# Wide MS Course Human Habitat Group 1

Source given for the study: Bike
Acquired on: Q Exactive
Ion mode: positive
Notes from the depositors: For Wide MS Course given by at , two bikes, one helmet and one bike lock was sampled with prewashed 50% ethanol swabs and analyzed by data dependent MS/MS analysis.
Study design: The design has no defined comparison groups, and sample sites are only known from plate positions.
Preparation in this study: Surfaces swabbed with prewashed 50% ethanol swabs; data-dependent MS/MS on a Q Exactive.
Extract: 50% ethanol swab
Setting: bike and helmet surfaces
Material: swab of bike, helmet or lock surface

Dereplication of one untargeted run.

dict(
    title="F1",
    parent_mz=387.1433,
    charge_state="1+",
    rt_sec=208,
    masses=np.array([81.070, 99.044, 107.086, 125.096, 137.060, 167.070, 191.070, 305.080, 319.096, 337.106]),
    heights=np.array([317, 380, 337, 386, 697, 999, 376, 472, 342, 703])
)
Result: Ion C21H23O7+, likely [M+H]+ of C21H22O7; structure open.
Peak assignments: 337.106 = C20H17O5+ (loss of CH6O2); 319.096 = C20H15O4+ (loss of CH8O3); 305.080 = C19H13O4+ (loss of C2H10O3); 191.070 = C11H11O3+; 167.070 = C9H11O3+; 137.060 = C8H9O2+; 107.086 = C8H11+; 99.044 = C5H7O2+; 81.070 = C6H9+
Candidates for C21H22O7 [M+H]+, with the chance of each: COc1cc(CC2C(=O)OCC2Cc2ccc3c(c2)OCO3)cc(OC)c1O: 0.38; none of these: 0.62

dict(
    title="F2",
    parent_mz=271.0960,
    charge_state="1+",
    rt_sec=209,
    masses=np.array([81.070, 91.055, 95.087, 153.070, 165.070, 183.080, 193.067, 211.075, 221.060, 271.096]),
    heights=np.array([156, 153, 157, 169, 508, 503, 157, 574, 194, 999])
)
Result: Ion C16H15O4+, likely [M+H]+ of C16H14O4; structure open. Likely class: Stilbenes.
Peak assignments: 271.096 = C16H15O4+ (precursor); 221.060 = C15H9O2+ (loss of CH6O2); 211.075 = C14H11O2+ (loss of C2H4O2); 183.080 = C13H11O+ (loss of C3H4O3); 165.070 = C13H9+; 153.070 = C12H9+; 91.055 = C7H7+; 81.070 = C6H9+
Candidates for C16H14O4 [M+H]+, with the chance of each: COc1cc(C=Cc2ccc(O)c(C=O)c2)ccc1O: 0.12; COc1cc(C=Cc2ccc(O)cc2)cc(C=O)c1O (in silico): 0.05; none of these: 0.83

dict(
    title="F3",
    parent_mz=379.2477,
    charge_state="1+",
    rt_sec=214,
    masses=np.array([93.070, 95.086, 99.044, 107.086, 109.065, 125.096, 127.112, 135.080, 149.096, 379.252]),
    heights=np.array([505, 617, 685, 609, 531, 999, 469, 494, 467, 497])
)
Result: Ion formula C22H35O5+; adduct and structure open.
Peak assignments: 379.252 = C22H35O5+ (precursor); 127.112 = C8H15O+; 109.065 = C7H9O+; 107.086 = C8H11+; 99.044 = C5H7O2+; 95.086 = C7H11+; 93.070 = C7H9+

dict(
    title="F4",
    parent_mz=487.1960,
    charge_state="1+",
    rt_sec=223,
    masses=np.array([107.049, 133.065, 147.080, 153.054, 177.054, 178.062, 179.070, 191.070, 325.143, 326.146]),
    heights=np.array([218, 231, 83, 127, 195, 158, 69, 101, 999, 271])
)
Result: Precursor ion composition C26H31O9+; no structure assigned.
Peak assignments: 325.143 = C20H21O4+; 191.070 = C11H11O3+; 179.070 = C10H11O3+; 178.062 = C10H10O3+•; 177.054 = C10H9O3+; 153.054 = C8H9O3+; 147.080 = C10H11O+; 133.065 = C9H9O+; 107.049 = C7H7O+

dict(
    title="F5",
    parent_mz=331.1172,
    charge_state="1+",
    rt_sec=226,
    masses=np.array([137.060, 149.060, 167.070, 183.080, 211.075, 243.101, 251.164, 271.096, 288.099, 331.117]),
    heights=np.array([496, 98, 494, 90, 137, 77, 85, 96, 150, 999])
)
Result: Ion C18H19O6+, likely [M+H]+ of C18H18O6; structure open.
Peak assignments: 331.117 = C18H19O6+ (precursor); 288.099 = C16H16O5+•; 271.096 = C16H15O4+ (loss of C2H4O2); 243.101 = C15H15O3+ (loss of C3H4O3); 211.075 = C14H11O2+; 183.080 = C13H11O+; 167.070 = C9H11O3+; 149.060 = C9H9O2+; 137.060 = C8H9O2+

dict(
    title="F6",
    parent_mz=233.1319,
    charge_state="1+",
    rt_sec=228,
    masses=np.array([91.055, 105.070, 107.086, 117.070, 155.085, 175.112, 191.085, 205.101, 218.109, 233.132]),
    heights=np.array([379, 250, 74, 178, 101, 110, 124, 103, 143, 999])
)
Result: Ion formula C18H17+; adduct and structure open.
Peak assignments: 233.132 = C18H17+ (precursor); 218.109 = C17H14+•; 205.101 = C16H13+ (loss of C2H4); 191.085 = C15H11+ (loss of C3H6); 155.085 = C12H11+ (loss of C6H6); 117.070 = C9H9+; 107.086 = C8H11+; 105.070 = C8H9+; 91.055 = C7H7+

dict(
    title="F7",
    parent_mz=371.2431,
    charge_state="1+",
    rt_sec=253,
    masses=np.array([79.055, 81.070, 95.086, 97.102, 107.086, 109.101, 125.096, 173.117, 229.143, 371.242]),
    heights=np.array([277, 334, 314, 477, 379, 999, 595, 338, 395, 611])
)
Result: Formula C20H34O6 ([M+H]+), rings plus double bonds: 4. No structure assigned.
Peak assignments: 371.242 = C20H35O6+ (precursor); 229.143 = C12H21O4+; 173.117 = C9H17O3+; 109.101 = C8H13+; 107.086 = C8H11+; 97.102 = C7H13+; 95.086 = C7H11+; 81.070 = C6H9+; 79.055 = C6H7+

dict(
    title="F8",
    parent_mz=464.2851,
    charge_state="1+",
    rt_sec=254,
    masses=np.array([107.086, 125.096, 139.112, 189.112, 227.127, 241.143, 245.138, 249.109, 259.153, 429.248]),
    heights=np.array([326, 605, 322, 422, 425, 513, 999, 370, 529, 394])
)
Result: Ion formula C22H42NO9+; adduct and structure open.
Peak assignments: 429.248 = C22H37O8+ (loss of H2O + NH3); 259.153 = C13H23O5+; 245.138 = C12H21O5+; 241.143 = C13H21O4+; 227.127 = C12H19O4+; 189.112 = C9H17O4+; 139.112 = C9H15O+; 107.086 = C8H11+

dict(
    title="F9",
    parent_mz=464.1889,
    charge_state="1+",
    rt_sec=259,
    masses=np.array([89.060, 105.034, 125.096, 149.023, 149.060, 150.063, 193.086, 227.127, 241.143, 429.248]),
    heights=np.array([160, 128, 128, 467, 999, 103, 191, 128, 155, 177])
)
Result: Ion C23H30NO9+, likely [M+NH4]+ of C23H26O9; structure open.
Peak assignments: 241.143 = C13H21O4+; 227.127 = C12H19O4+; 193.086 = C11H13O3+; 149.060 = C9H9O2+; 149.023 = C8H5O3+; 105.034 = C7H5O+; 89.060 = C4H9O2+

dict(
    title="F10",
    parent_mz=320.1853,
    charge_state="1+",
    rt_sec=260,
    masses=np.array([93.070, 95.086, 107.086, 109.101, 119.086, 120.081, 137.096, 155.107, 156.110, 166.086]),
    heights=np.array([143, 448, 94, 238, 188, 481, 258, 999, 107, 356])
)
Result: Ion formula C18H26NO4+; adduct and structure open.
Peak assignments: 166.086 = C9H12NO2+; 155.107 = C9H15O2+; 137.096 = C9H13O+; 120.081 = C8H10N+; 119.086 = C9H11+; 109.101 = C8H13+; 107.086 = C8H11+; 95.086 = C7H11+; 93.070 = C7H9+

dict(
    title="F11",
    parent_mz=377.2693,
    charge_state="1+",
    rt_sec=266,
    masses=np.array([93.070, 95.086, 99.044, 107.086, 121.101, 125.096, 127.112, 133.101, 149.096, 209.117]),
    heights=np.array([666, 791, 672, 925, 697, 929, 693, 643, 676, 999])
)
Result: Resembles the [M+H]+ spectrum of 5-(1,2,4a,5-tetramethyl-7-oxo-3,4,8,8a-tetrahydro-2H-naphthalen-1-yl)-3-methylpentanoic acid (CC1=CC(=O)CC2C1(C)CCC(C)C2(C)CCC(C)CC(=O)O, m/z 321.2424); the precursor differs by +C3H4O. Formula C23H36O4, [M+H]+. Treat the relationship as a lead only.
Peak assignments: 107.086 = C8H11+; 99.044 = C5H7O2+; 95.086 = C7H11+; 93.070 = C7H9+

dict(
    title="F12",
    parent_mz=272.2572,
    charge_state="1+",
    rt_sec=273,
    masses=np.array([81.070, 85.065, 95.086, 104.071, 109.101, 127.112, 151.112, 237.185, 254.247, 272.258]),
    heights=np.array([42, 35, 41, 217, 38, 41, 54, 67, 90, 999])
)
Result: Ion formula C16H34NO2+; adduct and structure open.
Peak assignments: 272.258 = C16H34NO2+ (precursor); 254.247 = C16H32NO+ (loss of H2O); 127.112 = C8H15O+; 109.101 = C8H13+; 104.071 = C4H10NO2+; 95.086 = C7H11+; 85.065 = C5H9O+; 81.070 = C6H9+

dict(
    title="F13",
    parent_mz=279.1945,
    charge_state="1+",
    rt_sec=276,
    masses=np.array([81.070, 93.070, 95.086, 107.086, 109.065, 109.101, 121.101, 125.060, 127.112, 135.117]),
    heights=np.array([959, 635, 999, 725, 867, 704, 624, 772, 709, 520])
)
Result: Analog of b-Caryophyllene oxide (C=C1CCC2OC2(C)CCC2C1CC2(C)C); mass difference +58.0055, +C2H2O2. Ion C17H27O3+, neutral C17H26O3. The scaffold is a hypothesis.
Peak assignments: 135.117 = C10H15+; 125.060 = C7H9O2+; 109.101 = C8H13+; 109.065 = C7H9O+; 107.086 = C8H11+; 95.086 = C7H11+; 93.070 = C7H9+; 81.070 = C6H9+

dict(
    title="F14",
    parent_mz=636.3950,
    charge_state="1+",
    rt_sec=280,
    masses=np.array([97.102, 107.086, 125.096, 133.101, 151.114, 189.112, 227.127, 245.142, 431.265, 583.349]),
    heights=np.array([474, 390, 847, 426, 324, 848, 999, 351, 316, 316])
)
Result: Ion formula C31H58NO12+; adduct and structure open.
Peak assignments: 583.349 = C31H51O10+ (loss of 2 H2O + NH3); 431.265 = C22H39O8+; 245.142 = C15H19NO2+•; 227.127 = C12H19O4+; 189.112 = C9H17O4+; 107.086 = C8H11+; 97.102 = C7H13+

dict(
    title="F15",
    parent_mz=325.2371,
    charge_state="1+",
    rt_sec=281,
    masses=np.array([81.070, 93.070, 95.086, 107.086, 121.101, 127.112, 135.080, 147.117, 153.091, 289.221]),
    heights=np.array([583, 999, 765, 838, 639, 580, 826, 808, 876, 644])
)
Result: Ion C19H33O4+, likely [M+H]+ of C19H32O4; structure open.
Peak assignments: 147.117 = C11H15+; 127.112 = C8H15O+; 107.086 = C8H11+; 95.086 = C7H11+; 93.070 = C7H9+; 81.070 = C6H9+

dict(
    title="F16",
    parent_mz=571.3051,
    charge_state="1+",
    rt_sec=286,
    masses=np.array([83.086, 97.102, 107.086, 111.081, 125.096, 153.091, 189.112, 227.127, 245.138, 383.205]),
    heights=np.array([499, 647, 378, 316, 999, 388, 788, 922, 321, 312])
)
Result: Formula only (level 4): ion C36H43O6+; adduct uncertain.
Peak assignments: 245.138 = C12H21O5+; 227.127 = C12H19O4+; 189.112 = C9H17O4+; 111.081 = C7H11O+; 107.086 = C8H11+; 97.102 = C7H13+; 83.086 = C6H11+

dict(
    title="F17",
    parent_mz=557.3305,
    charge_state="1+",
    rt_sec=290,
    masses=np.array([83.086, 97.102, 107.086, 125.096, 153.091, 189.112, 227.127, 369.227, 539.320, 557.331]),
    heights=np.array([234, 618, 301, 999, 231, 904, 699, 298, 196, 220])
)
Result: Precursor ion composition C29H49O10+; no structure assigned.
Peak assignments: 557.331 = C29H49O10+ (precursor); 539.320 = C29H47O9+ (loss of H2O); 369.227 = C20H33O6+; 227.127 = C12H19O4+; 189.112 = C9H17O4+; 107.086 = C8H11+; 97.102 = C7H13+; 83.086 = C6H11+

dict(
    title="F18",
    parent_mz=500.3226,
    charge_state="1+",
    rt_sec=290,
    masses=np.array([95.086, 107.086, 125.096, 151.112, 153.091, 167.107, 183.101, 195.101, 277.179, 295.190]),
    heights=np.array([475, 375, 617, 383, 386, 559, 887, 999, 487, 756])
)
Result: Ion formula C26H46NO8+; adduct and structure open.
Peak assignments: 295.190 = C17H27O4+; 277.179 = C17H25O3+; 195.101 = C11H15O3+; 183.101 = C10H15O3+; 167.107 = C10H15O2+; 151.112 = C10H15O+; 107.086 = C8H11+; 95.086 = C7H11+

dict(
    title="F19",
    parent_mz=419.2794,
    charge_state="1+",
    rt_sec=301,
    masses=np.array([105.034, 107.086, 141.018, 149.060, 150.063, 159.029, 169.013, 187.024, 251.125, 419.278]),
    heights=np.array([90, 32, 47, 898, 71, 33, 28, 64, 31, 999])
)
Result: Formula only (level 4): ion C25H39O5+; adduct uncertain.
Peak assignments: 419.278 = C25H39O5+ (precursor); 149.060 = C9H9O2+; 141.018 = C6H5O4+; 105.034 = C7H5O+

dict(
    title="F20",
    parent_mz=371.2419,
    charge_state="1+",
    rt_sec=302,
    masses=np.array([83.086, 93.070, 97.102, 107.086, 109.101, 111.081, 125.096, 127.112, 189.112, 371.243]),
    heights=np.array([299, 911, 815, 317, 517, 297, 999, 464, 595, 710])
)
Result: Tentative composition C20H35O6+.
Peak assignments: 371.243 = C20H35O6+ (precursor); 189.112 = C9H17O4+; 127.112 = C8H15O+; 111.081 = C7H11O+; 109.101 = C8H13+; 107.086 = C8H11+; 97.102 = C7H13+; 93.070 = C7H9+; 83.086 = C6H11+

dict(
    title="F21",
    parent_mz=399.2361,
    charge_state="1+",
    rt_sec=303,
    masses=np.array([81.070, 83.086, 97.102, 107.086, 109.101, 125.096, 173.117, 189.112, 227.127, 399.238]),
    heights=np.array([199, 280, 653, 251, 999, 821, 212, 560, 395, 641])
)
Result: Ion formula C21H35O7+; adduct and structure open. May be an in-source fragment.
Peak assignments: 399.238 = C21H35O7+ (precursor); 227.127 = C12H19O4+; 189.112 = C9H17O4+; 173.117 = C9H17O3+; 109.101 = C8H13+; 107.086 = C8H11+; 97.102 = C7H13+; 83.086 = C6H11+; 81.070 = C6H9+

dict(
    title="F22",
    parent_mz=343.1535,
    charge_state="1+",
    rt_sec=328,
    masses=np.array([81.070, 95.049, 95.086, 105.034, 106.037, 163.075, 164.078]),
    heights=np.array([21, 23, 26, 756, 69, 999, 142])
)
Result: Ion formula C20H23O5+; adduct and structure open.
Peak assignments: 163.075 = C10H11O2+; 105.034 = C7H5O+

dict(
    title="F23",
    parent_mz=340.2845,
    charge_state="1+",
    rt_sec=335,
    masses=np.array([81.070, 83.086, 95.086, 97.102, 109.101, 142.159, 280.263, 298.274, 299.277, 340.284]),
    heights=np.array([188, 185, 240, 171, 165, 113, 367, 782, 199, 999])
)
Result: Ion C20H38NO3+, likely [M+H]+ of C20H37NO3; structure open.
Peak assignments: 340.284 = C20H38NO3+ (precursor); 298.274 = C18H36NO2+ (loss of C2H2O); 280.263 = C18H34NO+ (loss of C2H4O2); 142.159 = C9H20N+; 109.101 = C8H13+; 97.102 = C7H13+; 95.086 = C7H11+; 83.086 = C6H11+; 81.070 = C6H9+

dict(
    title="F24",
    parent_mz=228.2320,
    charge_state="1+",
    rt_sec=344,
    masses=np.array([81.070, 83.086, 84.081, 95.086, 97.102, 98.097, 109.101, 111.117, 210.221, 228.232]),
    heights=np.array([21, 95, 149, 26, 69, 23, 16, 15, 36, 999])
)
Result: Ion C14H30NO+, likely [M+H]+ of C14H29NO; structure open.
Peak assignments: 228.232 = C14H30NO+ (precursor); 210.221 = C14H28N+ (loss of H2O); 111.117 = C8H15+; 109.101 = C8H13+; 98.097 = C6H12N+; 97.102 = C7H13+; 95.086 = C7H11+; 84.081 = C5H10N+; 83.086 = C6H11+; 81.070 = C6H9+
Candidates for C14H29NO [M+H]+, with the chance of each: N-tetradecylidenehydroxylamine, CCCCCCCCCCCCCC=NO: 0.19; none of these: 0.81

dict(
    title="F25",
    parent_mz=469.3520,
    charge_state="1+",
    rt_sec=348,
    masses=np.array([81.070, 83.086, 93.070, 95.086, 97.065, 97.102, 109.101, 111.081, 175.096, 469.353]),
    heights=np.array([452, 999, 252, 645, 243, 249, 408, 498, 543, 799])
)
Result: Tentative composition C27H49O6+.
Peak assignments: 469.353 = C27H49O6+ (precursor); 175.096 = C8H15O4+; 111.081 = C7H11O+; 109.101 = C8H13+; 97.102 = C7H13+; 97.065 = C6H9O+; 95.086 = C7H11+; 93.070 = C7H9+; 83.086 = C6H11+; 81.070 = C6H9+

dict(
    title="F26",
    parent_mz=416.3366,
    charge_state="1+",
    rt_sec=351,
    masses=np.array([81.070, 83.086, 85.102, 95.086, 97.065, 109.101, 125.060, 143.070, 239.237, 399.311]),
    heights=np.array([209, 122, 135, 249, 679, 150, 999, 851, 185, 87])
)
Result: Ion formula C23H46NO5+; adduct and structure open. Likely class: Fatty Acyls.
Peak assignments: 399.311 = C23H43O5+ (loss of NH3); 239.237 = C16H31O+; 143.070 = C7H11O3+; 125.060 = C7H9O2+; 109.101 = C8H13+; 97.065 = C6H9O+; 95.086 = C7H11+; 85.102 = C6H13+; 83.086 = C6H11+; 81.070 = C6H9+

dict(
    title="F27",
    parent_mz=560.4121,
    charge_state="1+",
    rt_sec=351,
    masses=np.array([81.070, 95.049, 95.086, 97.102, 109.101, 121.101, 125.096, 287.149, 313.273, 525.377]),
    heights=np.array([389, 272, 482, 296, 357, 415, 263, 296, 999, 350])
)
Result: Ion C30H58NO8+, likely [M+NH4]+ of C30H54O8; structure open.
Peak assignments: 525.377 = C30H53O7+ (loss of H2O + NH3); 313.273 = C19H37O3+; 287.149 = C14H23O6+; 109.101 = C8H13+; 97.102 = C7H13+; 95.086 = C7H11+; 95.049 = C6H7O+; 81.070 = C6H9+

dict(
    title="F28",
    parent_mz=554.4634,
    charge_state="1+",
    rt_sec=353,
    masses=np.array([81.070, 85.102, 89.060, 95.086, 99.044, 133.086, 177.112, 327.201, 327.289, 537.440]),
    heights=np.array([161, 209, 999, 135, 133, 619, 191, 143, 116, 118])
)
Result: Ion C29H64NO8+, likely [M+NH4]+ of C29H60O8; structure open.
Peak assignments: 327.201 = C14H31O8+; 99.044 = C5H7O2+; 95.086 = C7H11+; 85.102 = C6H13+; 81.070 = C6H9+
Candidates for C29H60O8 [M+NH4]+, with the chance of each: CCCCCCCCCCCCCCCOCCOCCOCCOCCOCCOCCOCCO: 0.41; CC(C)CCCC(C)CCCC(C)CCOCCOCCOCCOCCOCCOCCOCCO: 0.04; none of these: 0.55

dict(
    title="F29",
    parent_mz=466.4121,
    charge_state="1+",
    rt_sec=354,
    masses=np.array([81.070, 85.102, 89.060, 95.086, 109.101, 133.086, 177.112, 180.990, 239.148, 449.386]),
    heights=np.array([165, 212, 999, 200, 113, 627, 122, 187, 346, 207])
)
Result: Ion C25H56NO6+, likely [M+NH4]+ of C25H52O6; structure open.
Peak assignments: 239.148 = C10H23O6+; 109.101 = C8H13+; 95.086 = C7H11+; 85.102 = C6H13+; 81.070 = C6H9+
Candidates for C25H52O6 [M+NH4]+, with the chance of each: CCCCCCCCCCCCCCCOCCOCCOCCOCCOCCO: 0.53; none of these: 0.47

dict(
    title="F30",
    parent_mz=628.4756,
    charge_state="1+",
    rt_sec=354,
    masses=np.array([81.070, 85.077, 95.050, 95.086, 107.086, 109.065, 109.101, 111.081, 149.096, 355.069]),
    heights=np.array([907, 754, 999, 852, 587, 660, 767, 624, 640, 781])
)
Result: Ion C35H66NO8+, likely [M+NH4]+ of C35H62O8; structure open.
Peak assignments: 111.081 = C7H11O+; 109.101 = C8H13+; 109.065 = C7H9O+; 107.086 = C8H11+; 95.086 = C7H11+; 95.050 = C6H7O+; 81.070 = C6H9+

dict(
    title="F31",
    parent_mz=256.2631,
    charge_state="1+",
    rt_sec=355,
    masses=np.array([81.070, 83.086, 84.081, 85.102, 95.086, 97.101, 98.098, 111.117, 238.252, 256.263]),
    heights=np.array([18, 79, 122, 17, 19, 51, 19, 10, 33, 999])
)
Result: Ion C16H34NO+, likely [M+H]+ of C16H33NO; structure open.
Peak assignments: 256.263 = C16H34NO+ (precursor); 238.252 = C16H32N+ (loss of H2O); 111.117 = C8H15+; 97.101 = C7H13+; 95.086 = C7H11+; 85.102 = C6H13+; 84.081 = C5H10N+; 83.086 = C6H11+; 81.070 = C6H9+

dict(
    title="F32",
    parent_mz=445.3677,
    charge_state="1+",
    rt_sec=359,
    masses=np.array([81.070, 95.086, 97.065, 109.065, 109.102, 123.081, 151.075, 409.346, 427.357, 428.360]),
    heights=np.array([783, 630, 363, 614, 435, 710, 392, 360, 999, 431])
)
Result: Ion formula C29H49O3+; adduct and structure open.
Peak assignments: 427.357 = C29H47O2+ (loss of H2O); 409.346 = C29H45O+ (loss of 2 H2O); 151.075 = C9H11O2+; 109.102 = C8H13+; 109.065 = C7H9O+; 97.065 = C6H9O+; 95.086 = C7H11+; 81.070 = C6H9+

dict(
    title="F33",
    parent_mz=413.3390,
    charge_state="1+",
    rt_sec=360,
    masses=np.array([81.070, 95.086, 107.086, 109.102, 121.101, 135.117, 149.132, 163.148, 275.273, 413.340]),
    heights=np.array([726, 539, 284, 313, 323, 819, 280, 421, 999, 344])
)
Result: Ion formula C28H45O2+; adduct and structure open.
Peak assignments: 413.340 = C28H45O2+ (precursor); 275.273 = C20H35+; 163.148 = C12H19+; 149.132 = C11H17+; 135.117 = C10H15+; 109.102 = C8H13+; 107.086 = C8H11+; 95.086 = C7H11+; 81.070 = C6H9+

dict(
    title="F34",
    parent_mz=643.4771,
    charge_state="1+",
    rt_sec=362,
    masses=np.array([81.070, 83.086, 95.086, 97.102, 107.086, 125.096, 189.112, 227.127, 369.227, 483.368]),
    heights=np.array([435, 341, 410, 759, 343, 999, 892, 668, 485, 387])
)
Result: Ion C36H67O9+, likely [M+H]+ of C36H66O9; structure open.
Peak assignments: 483.368 = C28H51O6+; 369.227 = C20H33O6+; 227.127 = C12H19O4+; 189.112 = C9H17O4+; 107.086 = C8H11+; 97.102 = C7H13+; 95.086 = C7H11+; 83.086 = C6H11+; 81.070 = C6H9+

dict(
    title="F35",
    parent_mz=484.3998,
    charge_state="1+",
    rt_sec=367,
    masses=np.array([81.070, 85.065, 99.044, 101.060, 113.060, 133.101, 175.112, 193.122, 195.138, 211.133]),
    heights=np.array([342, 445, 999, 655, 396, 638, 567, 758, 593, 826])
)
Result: Ion C28H54NO5+, likely [M+NH4]+ of C28H50O5; structure open.
Peak assignments: 211.133 = C12H19O3+; 195.138 = C12H19O2+; 193.122 = C12H17O2+; 175.112 = C12H15O+; 113.060 = C6H9O2+; 101.060 = C5H9O2+; 99.044 = C5H7O2+; 85.065 = C5H9O+; 81.070 = C6H9+

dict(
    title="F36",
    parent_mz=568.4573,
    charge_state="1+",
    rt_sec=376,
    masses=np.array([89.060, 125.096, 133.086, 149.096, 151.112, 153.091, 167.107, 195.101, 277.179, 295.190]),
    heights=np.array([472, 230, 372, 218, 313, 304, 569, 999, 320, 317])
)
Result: Ion C33H62NO6+, likely [M+NH4]+ of C33H58O6; structure open.
Peak assignments: 295.190 = C17H27O4+; 277.179 = C17H25O3+; 195.101 = C11H15O3+; 167.107 = C10H15O2+; 151.112 = C10H15O+

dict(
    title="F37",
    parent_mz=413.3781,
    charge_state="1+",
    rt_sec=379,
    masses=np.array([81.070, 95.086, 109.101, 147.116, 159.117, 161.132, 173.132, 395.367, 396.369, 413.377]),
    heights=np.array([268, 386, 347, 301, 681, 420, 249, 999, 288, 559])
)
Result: Ion formula C29H49O+; adduct and structure open.
Peak assignments: 413.377 = C29H49O+ (precursor); 395.367 = C29H47+ (loss of H2O); 173.132 = C13H17+; 161.132 = C12H17+; 159.117 = C12H15+; 147.116 = C11H15+; 109.101 = C8H13+; 95.086 = C7H11+; 81.070 = C6H9+

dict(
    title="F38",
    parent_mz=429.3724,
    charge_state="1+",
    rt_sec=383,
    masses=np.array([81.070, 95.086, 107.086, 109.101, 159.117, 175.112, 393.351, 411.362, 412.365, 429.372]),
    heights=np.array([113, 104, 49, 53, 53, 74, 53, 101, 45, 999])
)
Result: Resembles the [M+H-H2O]+ spectrum of cholestan-6-oxo-3,5-diol (LMST01010126) (CC(C)CCCC(C)C1CCC2C3CC(=O)C4(O)CC(O)CCC4(C)C3CCC12C, m/z 401.3414); the precursor differs by +C2H4. That gives C29H49O2+. Treat the relationship as a lead only.
Peak assignments: 429.372 = C29H49O2+ (precursor); 411.362 = C29H47O+ (loss of H2O); 393.351 = C29H45+ (loss of 2 H2O); 175.112 = C12H15O+; 159.117 = C12H15+; 109.101 = C8H13+; 107.086 = C8H11+; 95.086 = C7H11+; 81.070 = C6H9+
